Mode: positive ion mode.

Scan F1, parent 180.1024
strong (>30%): 180.102 [C10H14NO2+ precursor] 123.081 [C8H11O+ (loss of C2H3NO)] 111.969
medium (5-30%): 120.081 [C8H10N+ (loss of C2H4O2)] 164.071 [C9H10NO2+ (loss of CH4)] 162.091 [C10H12NO+ (loss of H2O)] 112.967 121.089 [C8H11N+•]
weak (<5%): 136.076 [C8H10NO+ (loss of C2H4O)] 139.964
ID: The ion is C10H14NO2+. Retention time: 210 s.

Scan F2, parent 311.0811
strong (>30%): 311.081 [C12H15N4O4S+ precursor] 156.077 [C6H10N3O2+ (loss of C6H5NO2S)] 156.012 [C6H6NO2S+ (loss of C6H9N3O2)] 108.045 [C6H6NO+]
medium (5-30%): 245.103 [C12H13N4O2+ (loss of H2O2S)] 92.050 [C6H6N+] 218.023 [C6H8N3O4S+ (loss of C6H7N)] 155.069
weak (<5%): 157.080 157.015
ID: Putatively Sulfadimethoxine (C12H14N4O4S, [M+H]+): COc1cc(NS(=O)(=O)c2ccc(N)cc2)nc(OC)n1 Could also be Sulfadoxine (COc1ncnc(NS(=O)(=O)c2ccc(N)cc2)c1OC). Retention time: 202 s.

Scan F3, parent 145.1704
strong (>30%): 100.112 [C6H14N+ (loss of C2H7N)] 121.966
medium (5-30%): 122.020 123.965 72.081 [C4H10N+ (loss of C4H11N)] 101.060 101.116 103.956 128.107 86.097 [C5H12N+ (loss of C3H9N)]
ID: Ion C8H21N2+, likely [M+H]+ of C8H20N2; structure open. Retention time: 165 s.
Ranked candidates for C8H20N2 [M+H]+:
  N,N'-diethylbutane-1,4-diamine, CCNCCCCNCC: 0.32
  something else: 0.68

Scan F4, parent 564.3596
strong (>30%): 89.060 [C4H9O2+] 133.086 [C6H13O3+]
medium (5-30%): 87.044 [C4H7O2+] 177.113 [C8H17O4+] 70.065
weak (<5%): 90.063 134.090 131.071
ID: The ion is C24H54NO13+. Retention time: 164 s.

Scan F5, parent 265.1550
strong (>30%): 72.081 [C4H10N+ (*C(N)C(C)C)]
medium (5-30%): 120.081 [C8H10N+ phenylalanine immonium] 166.087 [C9H12NO2+ (loss of C5H9NO)] 55.055 [C4H7+]
weak (<5%): 265.155 [C14H21N2O3+ precursor] 73.084
ID: Neutral formula C14H20N2O3 ([M+H]+); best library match Valylphenylalanine, SMILES CC(C)C(N)C(O)=NC(Cc1ccccc1)C(=O)O. Retention time: 128 s.

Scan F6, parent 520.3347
strong (>30%): 89.060 [C4H9O2+ (*CCOCCO)] 133.086 [C6H13O3+ (*CCOCCOCCO)]
medium (5-30%): 177.112 [C8H17O4+ (*CCOCCOCCOCCO)] 87.044 [C4H7O2+]
weak (<5%): 134.090 90.063
ID: [M+NH4]+, C22H46O12, OCCOCCOCCOCCOCCOCCOCCOCCOCCOCCOCCO, undecaethylene glycol [level 2] Isomers are not excluded. Retention time: 160 s.

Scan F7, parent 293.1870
strong (>30%): 120.081 [C8H10N+ (loss of C8H15NO3)] 90.977
medium (5-30%): 146.118 [C7H16NO2+ (loss of C9H9NO)] 80.948 86.097 [C5H12N+] 158.964 121.084 293.186 [C16H25N2O3+ precursor]
weak (<5%): 62.977
ID: Ion C16H25N2O3+, likely [M+H]+ of C16H24N2O3; structure open. Class: Carboxylic acids and derivatives. Retention time: 185 s.
Ranked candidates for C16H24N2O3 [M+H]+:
  COC(=O)C(CC(C)C)NC(=O)C(N)Cc1ccccc1: 0.35
  something else: 0.65

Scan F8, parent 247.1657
strong (>30%): 146.118 [C7H16NO2+ (loss of C4H7NO2)] 74.060 [C3H8NO+ (loss of C8H15NO3)] 86.097 [C5H12N+ (loss of C6H11NO4)] 224.928
medium (5-30%): 187.145 [C9H19N2O2+ (loss of C2H4O2)] 124.087 247.165 [C11H23N2O4+ precursor] 91.889 147.121 58.066 [C3H8N+ (loss of C8H15NO4)]
ID: Ion C11H23N2O4+, likely [M+H]+ of C11H22N2O4; structure open. Retention time: 137 s.
Ranked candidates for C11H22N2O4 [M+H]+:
  COC(=O)C(CC(C)C)NC(=O)C(N)C(C)O (in silico): 0.10
  CCC(C)C(NC(=O)C(N)C(C)O)C(=O)OC (in silico): 0.03
  something else: 0.87

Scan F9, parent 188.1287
strong (>30%): 72.081 [C4H10N+ (loss of C5H8O3)] 118.087 [C5H12NO2+ (loss of C4H6O)]
medium (5-30%): 71.049 [C4H7O+ (loss of C5H11NO2)] 142.123 [C8H16NO+ (loss of CH2O2)] 120.081 [C8H10N+ (loss of CH8O3)] 73.084
ID: Ion C9H18NO3+, likely [M+H]+ of C9H17NO3; structure open. Retention time: 160 s.
Ranked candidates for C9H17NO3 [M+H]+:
  2-(butanoylamino)pentanoic acid, CCCC(=O)NC(CCC)C(=O)O: 0.06
  3-methyl-2-(2-methylpropanoylamino)butanoic acid, CC(C)C(=O)NC(C(=O)O)C(C)C: 0.06
  Val-C4:0, CCCC(=O)NC(C(=O)O)C(C)C (in silico): 0.04
  something else: 0.84

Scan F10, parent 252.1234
strong (>30%): 136.076 [C8H10NO+ tyrosine immonium] 182.082 [C9H12NO3+ (*NC(Cc1ccc(O)cc1)C(=O)O)] 165.055 [C9H9O3+ (*C(Cc1ccc(O)cc1)C(=O)O)]
medium (5-30%): 123.044 [C7H7O2+ (loss of C6H11NO2)] 137.079 206.118 [C12H16NO2+ (loss of CH2O2)] 71.049 [C4H7O+ (*C(=O)CCC)] 183.085 147.044 [C9H7O2+ (loss of C4H11NO2)] 119.049 [C8H7O+ (loss of C5H11NO3)]
ID: Tyr-C4:0, C13H17NO4, [M+H]+, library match (level 2). SMILES CCCC(=O)NC(Cc1ccc(O)cc1)C(=O)O. Retention time: 155 s.

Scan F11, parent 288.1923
strong (>30%): 129.103 [C6H13N2O+ (loss of C7H13NO3)]
medium (5-30%): 72.081 [C4H10N+] 86.097 [C5H12N+] 157.097 [C7H13N2O2+ (loss of C6H13NO2)] 143.118 [C7H15N2O+ (loss of C6H11NO3)] 132.102 [C6H14NO2+ (loss of C7H12N2O2)] 90.977 130.106 264.873
weak (<5%): 220.934
ID: Ion C13H26N3O4+, likely [M+H]+ of C13H25N3O4; structure open. Retention time: 133 s.
Ranked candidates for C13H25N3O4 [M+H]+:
  Gly-Val-Leu, CC(C)CC(NC(=O)C(NC(=O)CN)C(C)C)C(=O)O: 0.32
  Gly-Val-Ile, CCC(C)C(NC(=O)C(NC(=O)CN)C(C)C)C(=O)O: 0.07
  something else: 0.61

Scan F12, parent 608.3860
strong (>30%): 89.060 [C4H9O2+] 133.086 [C6H13O3+]
medium (5-30%): 87.044 [C4H7O2+] 177.113 [C8H17O4+]
weak (<5%): 131.071 90.063 134.090
ID: Level 3: C26H54O14 | [M+NH4]+ | HO-PEG13-OH or isomer | OCCOCCOCCOCCOCCOCCOCCOCCOCCOCCOCCOCCOCCO. Retention time: 168 s.

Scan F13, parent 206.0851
strong (>30%): 104.053 [C4H10NS+ (loss of C4H6O3)] 150.059 [C5H12NO2S+ (*NC(CCSC)C(=O)O)] 158.081 [C7H12NO3+ (loss of CH4S)] 56.050 [C3H6N+ (loss of C5H10O3S)] 133.032 [C5H9O2S+ (*C(CCSC)C(=O)O)]
medium (5-30%): 112.076 [C6H10NO+ (loss of C2H6O2S)] 57.034 [C3H5O+ (loss of C5H11NO2S)] 160.079 [C7H14NOS+ (loss of CH2O2)] 61.011 [C2H5S+ (loss of C6H11NO3)] 102.055 [C4H8NO2+ (loss of C4H8OS)]
ID: C8H15NO3S, [M+H]+, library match (level 2). SMILES CCC(=O)NC(CCSC)C(=O)O. Retention time: 130 s.

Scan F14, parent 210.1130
strong (>30%): 124.076 [C7H10NO+ (loss of C4H6O2)] 210.113 [C11H16NO3+ precursor]
medium (5-30%): 164.107 [C10H14NO+ (loss of CH2O2)] 87.044 [C4H7O2+ (loss of C7H9NO)] 192.102 [C11H14NO2+ (loss of H2O)] 80.948 175.097 165.091 [C10H13O2+ (loss of CH3NO)] 123.081 [C8H11O+ (loss of C3H5NO2)] 89.060
ID: The ion is C11H16NO3+. Retention time: 180 s.

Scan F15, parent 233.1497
strong (>30%): 146.118 [C7H16NO2+ (loss of C3H5NO2)] 86.097 [C5H12N+ (loss of C5H9NO4)] 173.129 [C8H17N2O2+ (loss of C2H4O2)] 113.964 60.045 [C2H6NO+ (loss of C8H15NO3)]
medium (5-30%): 104.071 [C4H10NO2+ (loss of C6H11NO2)] 193.931 233.150 [C10H21N2O4+ precursor] 148.061 [C5H10NO4+ (loss of C5H11N)] 211.941
ID: Ion C10H21N2O4+, likely [M+H]+ of C10H20N2O4; structure open. Retention time: 119 s.

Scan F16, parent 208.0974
strong (>30%): 120.081 [C8H10N+ phenylalanine immonium]
medium (5-30%): 166.087 [C9H12NO2+ (loss of C2H2O)] 162.091 [C10H12NO+ (loss of CH2O2)] 121.084
weak (<5%): 84.960
ID: Putatively N-acetylphenylalanine (C11H13NO3, [M+H]+): CC(=O)NC(Cc1ccccc1)C(=O)O. Retention time: 160 s.

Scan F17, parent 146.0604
strong (>30%): 118.065 [C8H8N+ (loss of CO)] 146.060 [C9H8NO+ precursor]
medium (5-30%): 100.112 123.965 119.069 84.081
weak (<5%): 100.076 122.020 101.060 72.081
ID: The ion is C9H8NO+. Retention time: 175 s.

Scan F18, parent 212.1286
strong (>30%): 124.076 [C7H10NO+ (loss of C4H8O2)]
medium (5-30%): 138.092 [C8H12NO+ (loss of C3H6O2)] 212.129 [C11H18NO3+ precursor] 125.079 194.118 [C11H16NO2+ (loss of H2O)] 88.076 [C4H10NO+ (loss of C7H8O2)] 166.123 [C10H16NO+ (loss of CH2O2)]
weak (<5%): 126.092 [C7H12NO+ (loss of C4H6O2)] 209.061 191.050
ID: The ion is C11H18NO3+. Retention time: 152 s.

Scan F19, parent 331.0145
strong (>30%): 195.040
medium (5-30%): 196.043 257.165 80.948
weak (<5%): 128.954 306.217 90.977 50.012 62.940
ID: No annotation. Retention time: 209 s.

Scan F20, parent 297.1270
strong (>30%): 104.053 [C4H10NS+ (loss of C10H11NO3)] 56.050 [C3H6N+]
medium (5-30%): 120.081 [C8H10N+ (loss of C6H11NO3S)] 166.087 [C9H12NO2+ (loss of C5H9NOS)] 61.011 [C2H5S+] 87.044 95.086 [C7H11+] 297.128 [C14H21N2O3S+ precursor]
weak (<5%): 105.057 121.102
ID: Tentative: H-Met-Phe-OH (C14H20N2O3S, [M+H]+), NC(CCSC)C(=O)NC(Cc1ccccc1)C(=O)O, or a close isomer. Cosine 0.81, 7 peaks. Retention time: 147 s.

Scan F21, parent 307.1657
strong (>30%): 164.071 [C9H10NO2+ (loss of C7H13NO2)]
medium (5-30%): 138.092 [C8H12NO+ (loss of C8H11NO3)] 182.082 [C9H12NO3+ (loss of C7H11NO)] 124.076 [C7H10NO+ (loss of C9H13NO3)] 152.071 [C8H10NO2+ (loss of C8H13NO2)] 136.076 [C8H10NO+ (loss of C8H13NO3)] 166.087 [C9H12NO2+ (loss of C7H11NO2)] 165.074 184.098 [C9H14NO3+ (loss of C7H9NO)] 126.092 [C7H12NO+ (loss of C9H11NO3)]
ID: The ion is C16H23N2O4+. Retention time: 175 s.

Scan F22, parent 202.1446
strong (>30%): 86.097 [C5H12N+ (loss of C5H8O3)] 132.102 [C6H14NO2+ (loss of C4H6O)]
medium (5-30%): 156.138 [C9H18NO+ (loss of CH2O2)] 71.049 [C4H7O+ (loss of C6H13NO2)] 87.100
weak (<5%): 133.106 69.070 132.970
ID: Ion C10H20NO3+, likely [M+H]+ of C10H19NO3; structure open. Class: Carboxylic acids and derivatives. Retention time: 185 s.

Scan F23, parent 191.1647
strong (>30%): 59.050 [C3H7O+ (loss of C7H16O2)] 128.020
medium (5-30%): 119.049 57.070 [C4H9+ (loss of C6H14O3)] 100.024
weak (<5%): 110.009 100.076
ID: Ion C10H23O3+, likely [M+H]+ of C10H22O3; structure open. Retention time: 216 s.
Ranked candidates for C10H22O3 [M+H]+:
  1-(1-butoxypropan-2-yloxy)propan-2-ol, CCCCOCC(C)OCC(C)O: 0.27
  2-(2-butoxypropoxy)propan-1-ol, CCCCOC(C)COC(C)CO: 0.05
  3-(3-butoxypropoxy)propan-1-ol, CCCCOCCCOCCCO (in silico): 0.03
  1-(2-butoxypropoxy)propan-2-ol, CCCCOC(C)COCC(C)O: 0.03
  something else: 0.62

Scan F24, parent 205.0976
strong (>30%): 188.071 [C11H10NO2+ (loss of NH3)] 146.060 [C9H8NO+ (loss of C2H5NO)]
medium (5-30%): 189.075 144.081 [C10H10N+ (loss of CH3NO2)] 159.092 [C10H11N2+ (loss of CH2O2)] 163.940 118.065 [C8H8N+ (loss of C3H5NO2)] 132.081 [C9H10N+ (loss of C2H3NO2)] 147.064 205.097 [C11H13N2O2+ precursor]
ID: C11H12N2O2, seen as [M+H]+. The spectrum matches Tryptophan, NC(Cc1c[nH]c2ccccc12)C(=O)O (MSI level 2). Ambiguous: O=C(O)CNCc1c[nH]c2ccccc12 fits too. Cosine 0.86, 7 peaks. Retention time: 96 s.

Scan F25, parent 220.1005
strong (>30%): 150.059 [C5H12NO2S+ (*NC(CCSC)C(=O)O)] 104.053 [C4H10NS+ (loss of C5H8O3)] 133.032 [C5H9O2S+ (*C(CCSC)C(=O)O)] 172.097 [C8H14NO3+ (loss of CH4S)] 56.050 [C3H6N+ (loss of C6H12O3S)]
medium (5-30%): 90.977 126.092 [C7H12NO+ (loss of C2H6O2S)] 71.049 [C4H7O+ (*C(=O)CCC)] 174.096 [C8H16NOS+ (loss of CH2O2)] 102.055 [C4H8NO2+ (loss of C5H10OS)]
ID: C9H17NO3S, seen as [M+H]+. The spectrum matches Met-C4:0, CCCC(=O)NC(CCSC)C(=O)O (MSI level 2). Retention time: 163 s.

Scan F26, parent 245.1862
strong (>30%): 72.081 [C4H10N+ (loss of C8H15NO3)] 146.118 [C7H16NO2+ (loss of C5H9NO)] 86.097 [C5H12N+ (loss of C7H13NO3)]
medium (5-30%): 245.186 [C12H25N2O3+ precursor] 55.055 [C4H7+ (loss of C8H18N2O3)]
weak (<5%): 147.121 223.028 73.084 132.102 177.023
ID: Ion C12H25N2O3+, likely [M+H]+ of C12H24N2O3; structure open. Retention time: 154 s.

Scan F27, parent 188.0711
strong (>30%): 146.060 [C9H8NO+ (loss of C2H2O)] 188.071 [C11H10NO2+ precursor]
medium (5-30%): 118.065 [C8H8N+ (loss of C3H2O2)] 144.081 [C10H10N+ (loss of CO2)] 147.064 72.081 163.940 170.060 [C11H8NO+ (loss of H2O)] 111.044 [C6H7O2+ (loss of C5H3N)] 126.055
ID: The ion is C11H10NO2+. Retention time: 85 s.

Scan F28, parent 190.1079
strong (>30%): 144.102 [C7H14NO2+ (loss of CH2O2)] 72.081 [C4H10N+ (loss of C4H6O4)]
medium (5-30%): 162.055 172.956 119.049 [C8H7O+ (loss of H9NO3)] 190.108 [C8H16NO4+ precursor] 128.020 145.106 167.977 146.060
ID: The ion is C8H16NO4+. Retention time: 118 s.

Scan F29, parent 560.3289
strong (>30%): 89.060 [C4H9O2+] 87.044 [C4H7O2+] 133.086 [C6H13O3+]
medium (5-30%): 99.044 [C5H7O2+] 312.192 111.044 [C6H7O2+] 70.065 215.139 155.071 [C8H11O3+] 69.034 [C4H5O+]
ID: The ion is C24H50NO13+. Retention time: 159 s.

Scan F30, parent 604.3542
strong (>30%): 89.060 [C4H9O2+] 133.086 [C6H13O3+] 87.044 [C4H7O2+]
medium (5-30%): 99.044 [C5H7O2+] 111.044 [C6H7O2+] 155.070 [C8H11O3+] 69.034 [C4H5O+] 70.065 177.113 [C8H17O4+] 125.060 [C7H9O2+]
ID: The ion is C26H54NO14+. Retention time: 163 s.

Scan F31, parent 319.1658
strong (>30%): 166.087 [C9H12NO2+ (loss of C8H11NO2)] 148.076 [C9H10NO+ (loss of C8H13NO3)] 194.082 [C10H12NO3+ (loss of C7H11NO)]
medium (5-30%): 273.160 [C16H21N2O2+ (loss of CH2O2)] 301.155 [C17H21N2O3+ (loss of H2O)] 149.079 167.090 176.071 [C10H10NO2+ (loss of C7H13NO2)] 195.086
weak (<5%): 291.171 [C16H23N2O3+ (loss of CO)]
ID: Ion C17H23N2O4+, likely [M+H]+ of C17H22N2O4; structure open. Retention time: 193 s.

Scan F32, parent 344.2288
strong (>30%): 89.060 [C4H9O2+] 133.086 [C6H13O3+] 327.202 [C14H31O8+ (loss of NH3)]
medium (5-30%): 86.097 72.081 187.108 177.113 [C8H17O4+ (loss of C6H17NO4)] 116.071 129.102 229.118
ID: The ion is C14H34NO8+. Retention time: 137 s.

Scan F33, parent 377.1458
strong (>30%): 377.146 [C17H21N4O6+ precursor] 243.088
medium (5-30%): 72.081 244.091 84.081 86.097 69.034 [C4H5O+] 129.102 99.044 [C5H7O2+] 91.888
ID: [M+H]+ of C17H20N4O6. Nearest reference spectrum Riboflavin, Cc1cc2nc3c(=O)[nH]c(=O)nc-3n(CC(O)C(O)C(O)CO)c2cc1C; the fit is partial, so an isomer is as likely. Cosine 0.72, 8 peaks. Retention time: 149 s.

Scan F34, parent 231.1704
strong (>30%): 72.081 [C4H10N+ (loss of C7H13NO3)] 86.097 [C5H12N+ (loss of C6H11NO3)] 132.102 [C6H14NO2+ (loss of C5H9NO)]
medium (5-30%): 144.081 130.050 [C5H8NO3+ (loss of C6H15N)] 148.061 208.956 164.921 102.055 [C4H8NO2+ (loss of C7H15NO)] 85.065 [C5H9O+ (loss of C6H14N2O2)]
ID: Ion C11H23N2O3+, likely [M+H]+ of C11H22N2O3; structure open. Retention time: 128 s.

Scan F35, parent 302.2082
strong (>30%): 143.118 [C7H15N2O+ (loss of C7H13NO3)] 72.081 [C4H10N+] 86.097 [C5H12N+] 171.113 [C8H15N2O2+ (loss of C6H13NO2)]
medium (5-30%): 70.066 [C4H8N+] 177.050 157.134 [C8H17N2O+ (loss of C6H11NO3)] 104.053 185.129 [C9H17N2O2+ (loss of C5H11NO2)] 243.119
ID: Ion C14H28N3O4+, likely [M+H]+ of C14H27N3O4; structure open. Retention time: 133 s.
Ranked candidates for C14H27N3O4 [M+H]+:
  Ala-Val-Ile, CCC(C)C(NC(=O)C(NC(=O)C(C)N)C(C)C)C(=O)O: 0.17
  Ala-Val-Leu, CC(C)CC(NC(=O)C(NC(=O)C(C)N)C(C)C)C(=O)O: 0.12
  something else: 0.71

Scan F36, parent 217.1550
strong (>30%): 146.118 [C7H16NO2+ (loss of C3H5NO)] 86.097 [C5H12N+ (loss of C5H9NO3)]
medium (5-30%): 157.134 [C8H17N2O+ (loss of C2H4O2)] 80.948
weak (<5%): 84.960 147.121 176.972 87.100 72.081
ID: Ion C10H21N2O3+, likely [M+H]+ of C10H20N2O3; structure open. Retention time: 129 s.

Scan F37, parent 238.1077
strong (>30%): 136.076 [C8H10NO+ tyrosine immonium] 165.055 [C9H9O3+ (*C(Cc1ccc(O)cc1)C(=O)O)] 182.082 [C9H12NO3+ (*NC(Cc1ccc(O)cc1)C(=O)O)]
medium (5-30%): 89.060 [C4H9O2+ (loss of C8H7NO2)] 192.102 [C11H14NO2+ (loss of CH2O2)] 133.086 [C6H13O3+ (loss of C6H3NO)] 137.079
weak (<5%): 147.044 [C9H7O2+ (loss of C3H9NO2)] 123.044 [C7H7O2+ (loss of C5H9NO2)] 166.058
ID: Level 2: C12H15NO4 | [M+H]+ | CCC(=O)NC(Cc1ccc(O)cc1)C(=O)O. Retention time: 131 s.

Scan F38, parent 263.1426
strong (>30%): 104.053 [C4H10NS+ (loss of C7H13NO3)] 56.050 [C3H6N+]
medium (5-30%): 61.011 [C2H5S+] 263.142 [C11H23N2O3S+ precursor] 164.921 132.102 [C6H14NO2+ (loss of C5H9NOS)] 86.096 [C5H12N+ (loss of C6H11NO3S)] 215.139 [C10H19N2O3+ (loss of CH4S)]
weak (<5%): 105.056 120.081 [C8H10N+ (loss of C3H13NO3S)]
ID: Ion C11H23N2O3S+, likely [M+H]+ of C11H22N2O3S; structure open. Class: Carboxylic acids and derivatives. Retention time: 121 s.
Ranked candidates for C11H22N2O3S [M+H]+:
  methionylisoleucine, CCC(C)C(NC(=O)C(N)CCSC)C(=O)O: 0.30
  Met-Leu, CSCCC(N)C(=O)NC(CC(C)C)C(=O)O: 0.17
  something else: 0.53

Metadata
Organism: Homo sapiens
Acquired on: Q Exactive
Study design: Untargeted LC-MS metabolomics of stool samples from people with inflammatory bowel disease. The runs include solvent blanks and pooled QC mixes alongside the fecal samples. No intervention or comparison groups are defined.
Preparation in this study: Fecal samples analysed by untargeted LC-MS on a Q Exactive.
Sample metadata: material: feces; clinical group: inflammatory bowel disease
Study: IBD Stool Samples Metabolomics
